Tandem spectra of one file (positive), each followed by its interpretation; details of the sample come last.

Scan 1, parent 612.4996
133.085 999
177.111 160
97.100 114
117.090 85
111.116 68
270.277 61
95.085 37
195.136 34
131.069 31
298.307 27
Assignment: Likely formula C32H66O9 ([M+NH4]+, ion C32H70NO9+). Likely class: Organooxygen compounds. Retention 23.5 min.
Fragment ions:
97.100 C7H13+
111.116 C8H15+
117.090 C6H13O2+
270.277 C17H36NO+
Structure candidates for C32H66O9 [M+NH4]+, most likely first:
CCCCCCCCCCCCCCCCOCCOCCOCCOCCOCCOCCOCCOCCO: 50%
something else: 50%

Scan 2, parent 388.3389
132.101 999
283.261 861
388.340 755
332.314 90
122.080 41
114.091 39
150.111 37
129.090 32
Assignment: Ion formula C22H46NO4+; adduct and structure open. Likely class: Fatty Acyls. Retention 23.1 min.
Fragment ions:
122.080 C4H12NO3+
132.101 C6H14NO2+
283.261 C18H35O2+
332.314 C19H42NO3+ (loss of C3H4O)
388.340 precursor

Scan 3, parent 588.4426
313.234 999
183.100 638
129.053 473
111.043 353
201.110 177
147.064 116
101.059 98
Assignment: Likely formula C32H58O8 ([M+NH4]+, ion C32H62NO8+). Retention 25.6 min.
Fragment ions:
101.059 C5H9O2+
111.043 C6H7O2+
129.053 C6H9O3+
147.064 C6H11O4+
183.100 C10H15O3+
201.110 C10H17O4+
313.234 C18H33O4+

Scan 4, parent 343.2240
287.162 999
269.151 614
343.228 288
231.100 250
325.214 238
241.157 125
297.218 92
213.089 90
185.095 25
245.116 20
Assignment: Ion formula C22H31O3+; adduct and structure open. Retention 21.5 min.
Fragment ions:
213.089 C14H13O2+
231.100 C14H15O3+
241.157 C17H21O+
269.151 C18H21O2+ (loss of C4H10O)
287.162 C18H23O3+ (loss of C4H8)
297.218 C21H29O+ (loss of CH2O2)
325.214 C22H29O2+ (loss of H2O)
343.228 precursor

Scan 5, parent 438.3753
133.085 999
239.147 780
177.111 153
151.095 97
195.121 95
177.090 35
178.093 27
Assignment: Likely formula C23H48O6 ([M+NH4]+, ion C23H52NO6+). Retention 18.8 min.
Fragment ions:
151.095 C6H15O4+
195.121 C8H19O5+
239.147 C10H23O6+
Structure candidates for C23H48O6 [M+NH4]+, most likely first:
2-[2-[2-[2-(2-tridecoxyethoxy)ethoxy]ethoxy]ethoxy]ethanol, CCCCCCCCCCCCCOCCOCCOCCOCCOCCO: 13%
CCCCCCCCCCCC(C)OCCOCCOCCOCCOCCO (in silico): 12%
something else: 75%

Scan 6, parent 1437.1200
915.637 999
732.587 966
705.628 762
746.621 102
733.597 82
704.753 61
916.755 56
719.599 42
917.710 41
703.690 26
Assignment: No confident match or formula. Retention 38.8 min.

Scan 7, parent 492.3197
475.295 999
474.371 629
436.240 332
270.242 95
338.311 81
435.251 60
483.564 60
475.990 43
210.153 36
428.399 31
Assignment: Ion formula C28H47NO4P+; adduct and structure open. This ion alone may not settle the call. Retention 24.9 min.
Fragment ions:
475.295 C28H44O4P+ (loss of NH3)

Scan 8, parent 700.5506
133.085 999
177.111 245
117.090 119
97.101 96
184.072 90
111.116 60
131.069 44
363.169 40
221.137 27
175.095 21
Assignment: Likely formula C36H74O11 ([M+NH4]+, ion C36H78NO11+). Likely class: Organooxygen compounds. Retention 22.8 min.
Fragment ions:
97.101 C7H13+
111.116 C8H15+
117.090 C6H13O2+
131.069 C6H11O3+
133.085 C6H13O3+
177.111 C8H17O4+
Structure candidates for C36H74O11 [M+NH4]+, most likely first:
CCCCCCCCCCCCCCCCOCCOCCOCCOCCOCCOCCOCCOCCOCCOCCO: 50%
something else: 50%

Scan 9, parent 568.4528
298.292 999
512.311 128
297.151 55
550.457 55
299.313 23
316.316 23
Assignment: No confident match or formula. Retention 32.5 min.

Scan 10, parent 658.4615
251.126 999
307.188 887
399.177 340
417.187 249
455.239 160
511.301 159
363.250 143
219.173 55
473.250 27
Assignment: Likely formula C39H60O7 ([M+NH4]+, ion C39H64NO7+). Retention 21.8 min.
Fragment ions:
219.173 C15H23O+
251.126 C14H19O4+
307.188 C18H27O4+
363.250 C22H35O4+
417.187 C23H29O7+
Structure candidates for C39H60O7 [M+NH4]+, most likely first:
CC(CO)(COC(=O)CCc1cc(C(C)(C)C)c(O)c(C(C)(C)C)c1)COC(=O)CCc1cc(C(C)(C)C)c(O)c(C(C)(C)C)c1 (in silico): 16%
something else: 84%

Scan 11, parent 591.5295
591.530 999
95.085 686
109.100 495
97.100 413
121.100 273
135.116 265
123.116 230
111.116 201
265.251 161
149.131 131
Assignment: Ion formula C38H71O4+; adduct and structure open. Likely class: Glycerolipids. Retention 27.2 min.
Fragment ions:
95.085 C7H11+
97.100 C7H13+
109.100 C8H13+
111.116 C8H15+
121.100 C9H13+
123.116 C9H15+
135.116 C10H15+
149.131 C11H17+
265.251 C18H33O+
591.530 precursor

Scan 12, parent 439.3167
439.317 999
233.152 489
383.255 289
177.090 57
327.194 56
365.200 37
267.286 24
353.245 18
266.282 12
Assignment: Likely formula C29H42O3 ([M+H]+, ion C29H43O3+). Retention 21.0 min.
Fragment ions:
177.090 C11H13O2+
233.152 C15H21O2+
327.194 C21H27O3+
383.255 C25H35O3+ (loss of C4H8)
439.317 precursor
Structure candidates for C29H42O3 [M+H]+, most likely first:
bis(3,5-ditert-butyl-4-hydroxyphenyl)methanone, CC(C)(C)c1cc(C(=O)c2cc(C(C)(C)C)c(O)c(C(C)(C)C)c2)cc(C(C)(C)C)c1O: 24%
(2,4-ditert-butylphenyl) 3,5-ditert-butyl-4-hydroxybenzoate, CC(C)(C)c1ccc(OC(=O)c2cc(C(C)(C)C)c(O)c(C(C)(C)C)c2)c(C(C)(C)C)c1: 17%
bis(2,5-ditert-butyl-4-hydroxyphenyl)methanone, CC(C)(C)c1cc(C(=O)c2cc(C(C)(C)C)c(O)cc2C(C)(C)C)c(C(C)(C)C)cc1O: 5%
bis(2,6-ditert-butyl-4-hydroxyphenyl)methanone, CC(C)(C)c1cc(O)cc(C(C)(C)C)c1C(=O)c1c(C(C)(C)C)cc(O)cc1C(C)(C)C: 3%
bis(2,3-ditert-butyl-4-hydroxyphenyl)methanone, CC(C)(C)c1c(O)ccc(C(=O)c2ccc(O)c(C(C)(C)C)c2C(C)(C)C)c1C(C)(C)C: 3%
something else: 48%

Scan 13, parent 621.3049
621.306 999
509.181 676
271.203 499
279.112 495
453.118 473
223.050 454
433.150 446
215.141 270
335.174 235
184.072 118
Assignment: Likely formula C33H50O7P2 ([M+H]+, ion C33H51O7P2+). Likely class: Benzene and substituted derivatives. Retention 27.1 min.
Fragment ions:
184.072 C9H12O4+•
215.141 C15H19O+
223.050 C11H12O3P+
271.203 C19H27O+
279.112 C15H20O3P+
335.174 C19H28O3P+
433.150 C19H31O7P2+
453.118 C21H27O7P2+
509.181 C25H35O7P2+
621.306 precursor
Structure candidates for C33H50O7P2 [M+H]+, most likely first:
CC(C)(C)c1ccc(OP2OCC3(CO2)COP(=O)(Oc2ccc(C(C)(C)C)cc2C(C)(C)C)OC3)c(C(C)(C)C)c1: 30%
CC(C)(C)c1ccc(OP2(=O)OCC3(CO2)COP(=O)(c2ccc(C(C)(C)C)cc2C(C)(C)C)OC3)c(C(C)(C)C)c1 (in silico): 4%
something else: 66%

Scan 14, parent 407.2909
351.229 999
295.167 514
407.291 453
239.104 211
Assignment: Ion formula probably C28H39O2+. Retention 21.4 min.
Fragment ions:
239.104 C16H15O2+
295.167 C20H23O2+
351.229 C24H31O2+ (loss of C4H8)
407.291 precursor

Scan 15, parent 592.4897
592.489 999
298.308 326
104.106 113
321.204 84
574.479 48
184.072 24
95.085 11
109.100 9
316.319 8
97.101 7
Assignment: Best formula C36H65NO5 as [M+H]+; not identified further. Retention 30.4 min.
Fragment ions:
104.106 C5H14NO+
298.308 C19H40NO+
321.204 C19H29O4+
574.479 C36H64NO4+ (loss of H2O)
592.489 precursor

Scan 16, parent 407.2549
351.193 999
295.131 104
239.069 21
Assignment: Ion formula C27H35O3+; adduct and structure open. Retention 29.7 min.
Fragment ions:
295.131 C19H19O3+
351.193 C23H27O3+ (loss of C4H8)

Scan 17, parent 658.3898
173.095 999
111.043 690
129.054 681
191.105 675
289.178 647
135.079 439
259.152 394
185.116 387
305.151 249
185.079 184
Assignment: Likely formula C37H52O9 ([M+NH4]+, ion C37H56NO9+). Likely class: Benzene and substituted derivatives. Retention 18.6 min.
Fragment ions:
111.043 C6H7O2+
129.054 C6H9O3+
135.079 C9H11O+
173.095 C12H13O+
185.079 C9H13O4+
185.116 C10H17O3+
191.105 C12H15O2+
259.152 C13H23O5+
289.178 C18H25O3+
305.151 C21H21O2+

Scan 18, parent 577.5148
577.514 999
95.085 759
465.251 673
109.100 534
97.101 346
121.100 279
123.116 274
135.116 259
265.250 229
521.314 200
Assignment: Likely formula C37H70O5 ([M+H-H2O]+, ion C37H69O4+). Likely class: Glycerolipids. Retention 33.2 min.
Fragment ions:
95.085 C7H11+
97.101 C7H13+
109.100 C8H13+
121.100 C9H13+
123.116 C9H15+
135.116 C10H15+
265.250 C18H33O+
577.514 precursor

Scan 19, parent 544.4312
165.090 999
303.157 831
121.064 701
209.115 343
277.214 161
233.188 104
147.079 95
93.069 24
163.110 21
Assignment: Ion formula C34H58NO4+; adduct and structure open. Retention 31.5 min.
Fragment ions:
121.064 C8H9O+
147.079 C10H11O+
165.090 C10H13O2+
209.115 C12H17O3+
233.188 C16H25O+
277.214 C18H29O2+
303.157 C18H23O4+

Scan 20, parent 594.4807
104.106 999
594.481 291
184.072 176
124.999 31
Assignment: Ion formula C32H69NO6P+; adduct and structure open. Likely class: Glycerophospholipids. Retention 36.5 min.
Fragment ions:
104.106 C5H14NO+
184.072 C5H15NO4P+
594.481 precursor

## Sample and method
Organism or sample type: Homo sapiens
MS platform: LTQ Orbitrap Velos
Preparation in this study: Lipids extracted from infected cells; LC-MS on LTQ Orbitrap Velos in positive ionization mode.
Material: cells
Method: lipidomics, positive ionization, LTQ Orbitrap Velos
Dose: MOI 5
Strain: 2B4
Treatment: mock infection
Time: 36 h post-infection
Title: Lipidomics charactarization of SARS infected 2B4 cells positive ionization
